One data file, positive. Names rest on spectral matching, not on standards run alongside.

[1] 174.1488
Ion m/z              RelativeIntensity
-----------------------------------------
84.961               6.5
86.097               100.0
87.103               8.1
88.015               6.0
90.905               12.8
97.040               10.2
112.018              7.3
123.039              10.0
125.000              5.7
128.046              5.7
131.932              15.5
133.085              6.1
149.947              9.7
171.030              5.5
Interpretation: Likely formula C9H19NO2 ([M+H]+, ion C9H20NO2+). It comes off at 156 s.
Peak formulas, by exact mass: 86.097: C5H12N+ loss of C4H8O2

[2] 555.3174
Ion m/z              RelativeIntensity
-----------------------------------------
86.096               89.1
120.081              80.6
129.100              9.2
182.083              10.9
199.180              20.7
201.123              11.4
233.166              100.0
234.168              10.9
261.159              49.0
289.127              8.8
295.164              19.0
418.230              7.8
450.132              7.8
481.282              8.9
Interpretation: Likely formula C30H42N4O6 ([M+H]+, ion C30H43N4O6+). It comes off at 182 s.
Peak formulas, by exact mass: 86.096: C5H12N+; 120.081: C8H10N+; 199.180: C11H23N2O+; 201.123: C9H17N2O3+; 233.166: C14H21N2O+; 261.159: C15H21N2O2+; 295.164: C15H23N2O4+; 481.282: C27H37N4O4+ loss of C3H6O2
Ranked candidates for C30H42N4O6 [M+H]+: CC(C)CC(NC(=O)C(N)Cc1ccccc1)C(=O)NC(CC(C)C)C(=O)NC(Cc1ccc(O)cc1)C(=O)O (in silico), p=8%; CCC(C)C(NC(=O)C(CC(C)C)NC(=O)C(N)Cc1ccccc1)C(=O)NC(Cc1ccc(O)cc1)C(=O)O (in silico), p=3%; not listed, p=89%

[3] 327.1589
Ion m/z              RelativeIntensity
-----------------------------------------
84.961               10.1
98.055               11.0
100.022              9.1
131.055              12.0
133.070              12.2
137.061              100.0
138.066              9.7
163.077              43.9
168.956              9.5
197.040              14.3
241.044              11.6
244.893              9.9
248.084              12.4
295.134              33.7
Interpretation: Ion formula C20H23O4+; adduct and structure open. It comes off at 186 s.
Peak formulas, by exact mass: 137.061: C8H9O2+ loss of C12H14O2; 248.084: C17H12O2+•; 295.134: C19H19O3+ loss of CH4O
Ranked candidates for C20H26O6 [M+H-2H2O]+: Secoisolariciresinol, COc1cc(CC(CO)C(CO)Cc2ccc(O)c(OC)c2)ccc1O, p=28%; not listed, p=72%

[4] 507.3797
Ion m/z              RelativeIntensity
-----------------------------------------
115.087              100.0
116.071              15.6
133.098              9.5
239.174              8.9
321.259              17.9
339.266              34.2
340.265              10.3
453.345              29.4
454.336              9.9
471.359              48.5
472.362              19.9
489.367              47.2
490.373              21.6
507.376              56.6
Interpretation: Tentative: Ornithine-DCA (C29H50N2O5, [M+H]+), CC(CCC(=O)NC(CCCN)C(=O)O)C1CCC2C3CCC4CC(O)CCC4(C)C3CC(O)C12C, or a close isomer. Alternative with the same formula: Ornithine-UDCA (CC(CCC(=O)NC(CCCN)C(=O)O)C1CCC2C3C(O)CC4CC(O)CCC4(C)C3CCC12C). It comes off at 234 s.
Peak formulas, by exact mass: 115.087: C5H11N2O+; 116.071: C5H10NO2+; 133.098: C5H13N2O2+; 339.266: C19H35N2O3+ loss of C10H16O2; 453.345: C26H47NO5+•; 471.359: C29H47N2O3+ loss of 2 H2O; 489.367: C29H49N2O4+ loss of H2O; 507.376: C29H51N2O5+ (precursor)

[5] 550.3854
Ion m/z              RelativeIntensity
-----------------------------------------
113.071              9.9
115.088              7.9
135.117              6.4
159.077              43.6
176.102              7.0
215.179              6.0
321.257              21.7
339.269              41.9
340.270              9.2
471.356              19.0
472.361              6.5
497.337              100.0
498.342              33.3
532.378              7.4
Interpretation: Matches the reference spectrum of Citrulline-DCA. Formula C30H51N3O6, ion [M+H]+, structure C12CCC3CC(O)CCC3(C)C1CC(O)C1(C)C(C(C)CCC(=O)NC(CCCNC(N)=O)C(=O)O)CCC21. Alternative with the same formula: Citrulline-UDCA (CC(CCC(=O)NC(CCCNC(N)=O)C(=O)O)C1CCC2C3C(O)CC4CC(O)CCC4(C)C3CCC12C). It comes off at 277 s.
Peak formulas, by exact mass: 113.071: C5H9N2O+; 135.117: C10H15+; 159.077: C6H11N2O3+; 339.269: C24H35O+; 497.337: C30H45N2O4+ loss of 2 H2O + NH3; 532.378: C30H50N3O5+ loss of H2O

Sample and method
Species: Lachnospiraceae bacterium oral taxon 500
Acquired on: maXis
Medium: fecal culture medium with bile salts
Time: 72 h anaerobic incubation
Material: bacterial culture
Method: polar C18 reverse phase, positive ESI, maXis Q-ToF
Extract: methanol
Strain: Lachnospiraceae sp. F0167
Title: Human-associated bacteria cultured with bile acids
